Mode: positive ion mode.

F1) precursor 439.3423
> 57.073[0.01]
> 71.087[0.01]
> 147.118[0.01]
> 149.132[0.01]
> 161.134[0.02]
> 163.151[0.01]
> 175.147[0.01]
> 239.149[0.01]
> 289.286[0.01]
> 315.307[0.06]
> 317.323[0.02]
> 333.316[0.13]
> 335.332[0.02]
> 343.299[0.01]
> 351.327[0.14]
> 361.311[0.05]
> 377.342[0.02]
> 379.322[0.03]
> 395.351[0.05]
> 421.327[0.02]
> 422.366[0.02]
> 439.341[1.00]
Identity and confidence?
Composition C26H47O5+; not identified further. Observed at 4.0 min.
Peak formulas, by exact mass: 71.087 = C5H11+; 147.118 = C11H15+; 149.132 = C11H17+; 161.134 = C12H17+; 315.307 = C23H39+ (C3H8O5 lost); 317.323 = C23H41+ (C3H6O5 lost); 333.316 = C23H41O+ (C3H6O4 lost); 335.332 = C23H43O+ (C3H4O4 lost); 343.299 = C24H39O+ (C2H8O4 lost); 351.327 = C23H43O2+ (C3H4O3 lost); 361.311 = C24H41O2+ (C2H6O3 lost); 377.342 = C25H45O2+ (CH2O3 lost); 379.322 = C24H43O3+ (C2H4O2 lost); 395.351 = C25H47O3+ (CO2 lost); 439.341 = C26H47O5+ (precursor)

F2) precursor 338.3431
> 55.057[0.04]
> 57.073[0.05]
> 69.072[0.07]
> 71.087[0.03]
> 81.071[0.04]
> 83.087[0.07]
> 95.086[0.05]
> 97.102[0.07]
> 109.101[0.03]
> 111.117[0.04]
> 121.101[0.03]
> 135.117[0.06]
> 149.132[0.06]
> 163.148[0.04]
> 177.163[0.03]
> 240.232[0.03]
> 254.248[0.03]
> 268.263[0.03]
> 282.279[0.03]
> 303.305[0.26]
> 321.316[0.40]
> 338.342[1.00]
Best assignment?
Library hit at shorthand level: FA 22:1 amide | C22H43NO | [M+H]+. The chain is known only by its carbons and double bonds. Belongs to fatty acid amide. Observed at 4.5 min.
Peak formulas, by exact mass: 81.071 = C6H9+; 83.087 = C6H11+; 95.086 = C7H11+; 97.102 = C7H13+; 109.101 = C8H13+; 111.117 = C8H15+; 121.101 = C9H13+; 135.117 = C10H15+; 149.132 = C11H17+ (C11H27NO lost); 163.148 = C12H19+ (C10H25NO lost); 177.163 = C13H21+ (C9H23NO lost); 240.232 = C15H30NO+ (C7H14 lost); 254.248 = C16H32NO+ (C6H12 lost); 303.305 = C22H39+ (H2O + NH3 lost); 321.316 = C22H41O+ (NH3 lost); 338.342 = C22H44NO+ (precursor)

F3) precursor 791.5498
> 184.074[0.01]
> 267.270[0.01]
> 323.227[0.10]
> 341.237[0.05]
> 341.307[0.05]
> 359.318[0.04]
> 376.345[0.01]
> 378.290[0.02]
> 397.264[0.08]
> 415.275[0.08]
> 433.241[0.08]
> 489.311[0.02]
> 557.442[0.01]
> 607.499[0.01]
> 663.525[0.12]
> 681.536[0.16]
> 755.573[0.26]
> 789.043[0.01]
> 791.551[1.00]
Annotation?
Not annotated. Observed at 3.7 min.

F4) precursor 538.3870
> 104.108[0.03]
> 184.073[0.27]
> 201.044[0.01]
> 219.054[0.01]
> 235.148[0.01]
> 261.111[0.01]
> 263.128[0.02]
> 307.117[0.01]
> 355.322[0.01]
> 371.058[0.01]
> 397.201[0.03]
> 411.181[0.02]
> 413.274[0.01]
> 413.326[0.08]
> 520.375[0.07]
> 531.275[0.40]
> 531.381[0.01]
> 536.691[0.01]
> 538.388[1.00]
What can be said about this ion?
Fragments are those of a lysophosphatidylcholine. Mass fits LPC 19:0, C27H56NO7P, as [M+H]+. Observed at 2.7 min.
Peak formulas, by exact mass: 104.108 = C5H14NO+; 184.073 = C5H15NO4P+; 263.128 = C15H19O4+; 520.375 = C27H55NO6P+ (H2O lost); 538.388 = C27H57NO7P+ (precursor)

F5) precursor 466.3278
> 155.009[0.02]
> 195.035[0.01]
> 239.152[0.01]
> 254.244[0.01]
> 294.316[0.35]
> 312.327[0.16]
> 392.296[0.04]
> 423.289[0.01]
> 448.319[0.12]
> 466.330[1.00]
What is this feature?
Likely formula C23H48NO6P ([M+H]+, ion C23H49NO6P+). Observed at 2.9 min.
Peak formulas, by exact mass: 294.316 = C20H40N+ (C3H9O6P lost); 312.327 = C20H42NO+ (C3H7O5P lost); 448.319 = C23H47NO5P+ (H2O lost); 466.330 = C23H49NO6P+ (precursor)

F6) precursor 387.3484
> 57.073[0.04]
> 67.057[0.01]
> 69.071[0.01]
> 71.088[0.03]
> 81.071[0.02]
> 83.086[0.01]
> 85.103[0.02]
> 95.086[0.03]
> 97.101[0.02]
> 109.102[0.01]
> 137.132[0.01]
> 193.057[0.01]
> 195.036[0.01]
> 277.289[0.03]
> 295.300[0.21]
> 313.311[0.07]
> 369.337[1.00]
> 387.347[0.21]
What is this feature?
Composition C23H47O4+; not identified further. Class: Glycerolipids. Observed at 4.6 min.
Peak formulas, by exact mass: 295.300 = C20H39O+ (C3H8O3 lost); 313.311 = C20H41O2+ (C3H6O2 lost); 369.337 = C23H45O3+ (H2O lost); 387.347 = C23H47O4+ (precursor)

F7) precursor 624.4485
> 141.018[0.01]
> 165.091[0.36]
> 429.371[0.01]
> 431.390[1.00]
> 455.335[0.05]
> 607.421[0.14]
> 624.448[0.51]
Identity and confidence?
Likely formula C35H58O8 ([M+NH4]+, ion C35H62NO8+). Class: Prenol lipids. Observed at 3.2 min.
Structure candidates for C35H58O8 [M+NH4]+, most likely first: Cc1c(C)c2c(c(C)c1OC1OC(C(=O)O)C(O)C(O)C1O)CCC(C)(CCCC(C)CCCC(C)CCCC(C)C)O2 (in silico), p=23%; something else, p=77%
Peak formulas, by exact mass: 165.091 = C10H13O2+; 431.390 = C29H51O2+ (C6H11NO6 lost); 455.335 = C26H47O6+ (C9H15NO2 lost); 607.421 = C35H59O8+ (NH3 lost); 624.448 = C35H62NO8+ (precursor)

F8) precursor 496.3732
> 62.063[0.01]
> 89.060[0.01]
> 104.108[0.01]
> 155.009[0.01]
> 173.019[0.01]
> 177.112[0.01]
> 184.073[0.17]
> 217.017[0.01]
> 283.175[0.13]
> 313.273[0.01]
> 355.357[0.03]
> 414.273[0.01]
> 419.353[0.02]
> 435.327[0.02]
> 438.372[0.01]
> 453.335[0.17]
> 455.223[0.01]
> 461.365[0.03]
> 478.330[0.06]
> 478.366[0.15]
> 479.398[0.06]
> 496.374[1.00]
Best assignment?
Composition C25H55NO6P+; not identified further. Class: Glycerophospholipids. Observed at 3.9 min.
Peak formulas, by exact mass: 104.108 = C5H14NO+; 184.073 = C5H15NO4P+; 355.357 = C23H47O2+ (C2H8NO4P lost); 435.327 = C23H48O5P+ (C2H7NO lost); 438.372 = C23H53NO4P+ (C2H2O2 lost); 453.335 = C23H50O6P+ (C2H5N lost); 478.366 = C25H53NO5P+ (H2O lost); 496.374 = C25H55NO6P+ (precursor)

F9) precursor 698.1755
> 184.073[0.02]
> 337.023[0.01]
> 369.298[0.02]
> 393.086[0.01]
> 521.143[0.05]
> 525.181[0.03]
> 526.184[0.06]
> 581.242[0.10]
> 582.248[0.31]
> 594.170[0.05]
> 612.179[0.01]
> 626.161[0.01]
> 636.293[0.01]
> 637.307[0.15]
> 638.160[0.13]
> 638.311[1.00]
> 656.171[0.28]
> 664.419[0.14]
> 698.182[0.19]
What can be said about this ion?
Unknown. Observed at 2.7 min.

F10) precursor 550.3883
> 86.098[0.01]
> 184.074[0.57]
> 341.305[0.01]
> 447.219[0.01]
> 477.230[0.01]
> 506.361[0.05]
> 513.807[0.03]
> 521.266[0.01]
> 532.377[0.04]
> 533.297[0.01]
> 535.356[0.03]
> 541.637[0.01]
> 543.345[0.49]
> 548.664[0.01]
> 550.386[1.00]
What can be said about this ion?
Likely formula C28H56NO7P ([M+H]+, ion C28H57NO7P+). Class: Glycerophospholipids. Observed at 2.4 min.
Peak formulas, by exact mass: 184.074 = C5H15NO4P+; 506.361 = C26H53NO6P+ (C2H4O lost); 532.377 = C28H55NO6P+ (H2O lost); 550.386 = C28H57NO7P+ (precursor)

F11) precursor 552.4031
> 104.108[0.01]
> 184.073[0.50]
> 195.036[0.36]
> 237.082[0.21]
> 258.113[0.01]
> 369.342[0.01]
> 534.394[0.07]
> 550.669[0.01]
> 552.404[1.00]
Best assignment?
Fragments are those of a lysophosphatidylcholine. Mass fits LPC 20:0, C28H58NO7P, as [M+H]+. Observed at 3.1 min.
Peak formulas, by exact mass: 184.073 = C5H15NO4P+; 534.394 = C28H57NO6P+ (H2O lost); 552.404 = C28H59NO7P+ (precursor)

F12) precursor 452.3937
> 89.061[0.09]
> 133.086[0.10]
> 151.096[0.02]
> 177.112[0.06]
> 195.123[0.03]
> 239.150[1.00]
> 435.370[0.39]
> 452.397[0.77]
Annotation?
Likely formula C24H50O6 ([M+NH4]+, ion C24H54NO6+). Class: Organooxygen compounds. Observed at 2.6 min.
Structure candidates for C24H50O6 [M+NH4]+, most likely first: CCCCCCCCCCCCCCOCCOCCOCCOCCOCCO, p=43%; CCCCCCCCCCCCC(C)OCCOCCOCCOCCOCCO (in silico), p=5%; something else, p=52%
Peak formulas, by exact mass: 239.150 = C10H23O6+; 435.370 = C24H51O6+ (NH3 lost); 452.397 = C24H54NO6+ (precursor)

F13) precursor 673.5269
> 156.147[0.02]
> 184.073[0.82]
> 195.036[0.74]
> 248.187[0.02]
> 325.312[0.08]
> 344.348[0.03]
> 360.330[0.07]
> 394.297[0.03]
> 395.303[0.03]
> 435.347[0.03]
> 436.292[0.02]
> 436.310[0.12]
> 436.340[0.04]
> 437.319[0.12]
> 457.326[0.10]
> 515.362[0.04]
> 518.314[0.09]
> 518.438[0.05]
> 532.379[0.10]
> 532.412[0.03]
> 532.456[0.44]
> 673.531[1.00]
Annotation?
sphingomyelin; SM 32:2;O2; C37H73N2O6P; [M+H]+. Only the total of carbons and double bonds is known. Observed at 4.5 min.
Peak formulas, by exact mass: 184.073 = C5H15NO4P+; 325.312 = C21H41O2+; 515.362 = C27H52N2O5P+ (C10H22O lost); 518.438 = C29H61NO4P+ (C8H13NO2 lost); 532.379 = C28H55NO6P+ (C9H19N lost); 532.412 = C29H59NO5P+ (C8H15NO lost); 673.531 = C37H74N2O6P+ (precursor)

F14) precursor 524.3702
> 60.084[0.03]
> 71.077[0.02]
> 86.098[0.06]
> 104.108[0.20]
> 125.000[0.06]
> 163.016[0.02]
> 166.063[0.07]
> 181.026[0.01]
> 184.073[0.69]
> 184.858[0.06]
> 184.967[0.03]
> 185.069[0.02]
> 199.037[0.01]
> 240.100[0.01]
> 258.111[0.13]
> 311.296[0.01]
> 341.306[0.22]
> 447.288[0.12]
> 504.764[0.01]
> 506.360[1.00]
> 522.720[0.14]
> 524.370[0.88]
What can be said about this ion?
[M+H]+ of LPC 18:0, C26H54NO7P (rule-based lipid annotation). The spectrum gives chain length, not branching or attachment site. Observed at 2.4 min.
Peak formulas, by exact mass: 104.108 = C5H14NO+; 125.000 = C2H6O4P+; 166.063 = C5H13NO3P+; 184.073 = C5H15NO4P+; 258.111 = C8H21NO6P+; 341.306 = C21H41O3+ (C5H14NO4P lost); 447.288 = C23H44O6P+ (C3H11NO lost); 506.360 = C26H53NO6P+ (H2O lost); 524.370 = C26H55NO7P+ (precursor)

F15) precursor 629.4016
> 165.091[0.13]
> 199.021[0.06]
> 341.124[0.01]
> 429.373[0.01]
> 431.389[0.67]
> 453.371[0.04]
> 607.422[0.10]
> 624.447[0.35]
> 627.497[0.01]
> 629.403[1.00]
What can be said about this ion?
Likely formula C35H58O8 ([M+Na]+, ion C35H58NaO8+). This ion alone may not settle the call. Observed at 3.2 min.
Peak formulas, by exact mass: 165.091 = C10H13O2+; 199.021 = C6H8NaO6+; 453.371 = C29H50NaO2+ (C6H8O6 lost); 629.403 = C35H58NaO8+ (precursor)

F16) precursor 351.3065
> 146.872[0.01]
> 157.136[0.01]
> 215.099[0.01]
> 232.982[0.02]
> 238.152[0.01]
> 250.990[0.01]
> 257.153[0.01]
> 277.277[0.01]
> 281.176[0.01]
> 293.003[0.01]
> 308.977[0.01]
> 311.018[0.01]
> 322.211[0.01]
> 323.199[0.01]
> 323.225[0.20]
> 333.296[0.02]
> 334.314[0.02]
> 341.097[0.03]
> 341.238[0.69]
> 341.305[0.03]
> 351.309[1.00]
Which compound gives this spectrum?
No annotation. Observed at 3.2 min.

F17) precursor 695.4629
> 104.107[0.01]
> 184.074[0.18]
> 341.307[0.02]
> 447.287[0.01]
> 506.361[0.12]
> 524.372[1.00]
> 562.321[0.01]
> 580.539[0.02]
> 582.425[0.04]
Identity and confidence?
No annotation. Observed at 2.5 min.

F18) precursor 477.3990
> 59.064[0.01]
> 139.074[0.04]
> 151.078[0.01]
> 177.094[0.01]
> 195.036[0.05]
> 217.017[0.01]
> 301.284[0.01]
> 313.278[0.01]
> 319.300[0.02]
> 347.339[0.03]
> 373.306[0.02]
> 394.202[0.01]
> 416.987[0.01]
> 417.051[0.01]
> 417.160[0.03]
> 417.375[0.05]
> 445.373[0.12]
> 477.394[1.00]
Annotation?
Unknown. Observed at 4.0 min.

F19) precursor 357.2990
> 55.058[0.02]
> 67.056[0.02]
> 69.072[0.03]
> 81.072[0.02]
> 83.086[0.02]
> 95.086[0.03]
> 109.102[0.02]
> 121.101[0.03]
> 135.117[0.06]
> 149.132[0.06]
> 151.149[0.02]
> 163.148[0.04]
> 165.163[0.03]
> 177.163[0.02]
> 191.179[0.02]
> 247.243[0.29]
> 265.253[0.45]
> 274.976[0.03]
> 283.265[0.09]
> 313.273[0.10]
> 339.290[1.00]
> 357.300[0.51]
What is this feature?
Level 3: C21H40O4 | [M+H]+ | MG 18:1 or isomer. The chain is known only by its carbons and double bonds. Compound class: monoacylglycerol. Observed at 2.8 min.
Peak formulas, by exact mass: 83.086 = C6H11+; 95.086 = C7H11+; 109.102 = C8H13+; 121.101 = C9H13+; 135.117 = C10H15+; 149.132 = C11H17+; 151.149 = C11H19+; 163.148 = C12H19+ (C9H22O4 lost); 165.163 = C12H21+ (C9H20O4 lost); 247.243 = C18H31+ (C3H10O4 lost); 265.253 = C18H33O+ (C3H8O3 lost); 283.265 = C18H35O2+ (C3H6O2 lost); 339.290 = C21H39O3+ (H2O lost); 357.300 = C21H41O4+ (precursor)

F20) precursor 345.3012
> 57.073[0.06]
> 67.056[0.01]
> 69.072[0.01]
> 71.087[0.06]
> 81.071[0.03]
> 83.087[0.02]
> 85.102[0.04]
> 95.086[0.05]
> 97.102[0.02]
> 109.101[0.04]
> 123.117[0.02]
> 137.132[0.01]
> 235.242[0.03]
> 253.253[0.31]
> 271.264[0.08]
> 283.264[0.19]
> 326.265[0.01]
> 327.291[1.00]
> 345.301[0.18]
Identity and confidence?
Composition C20H41O4+; not identified further. Observed at 3.1 min.
Peak formulas, by exact mass: 95.086 = C7H11+; 253.253 = C17H33O+ (C3H8O3 lost); 271.264 = C17H35O2+ (C3H6O2 lost); 283.264 = C18H35O2+ (C2H6O2 lost); 327.291 = C20H39O3+ (H2O lost); 345.301 = C20H41O4+ (precursor)

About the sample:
Species: Mus musculus
Time: 10.1 months of age
Material: plasma
Method: QTOF positive mode
Treatment: Mediterranean diet (maternal)
Data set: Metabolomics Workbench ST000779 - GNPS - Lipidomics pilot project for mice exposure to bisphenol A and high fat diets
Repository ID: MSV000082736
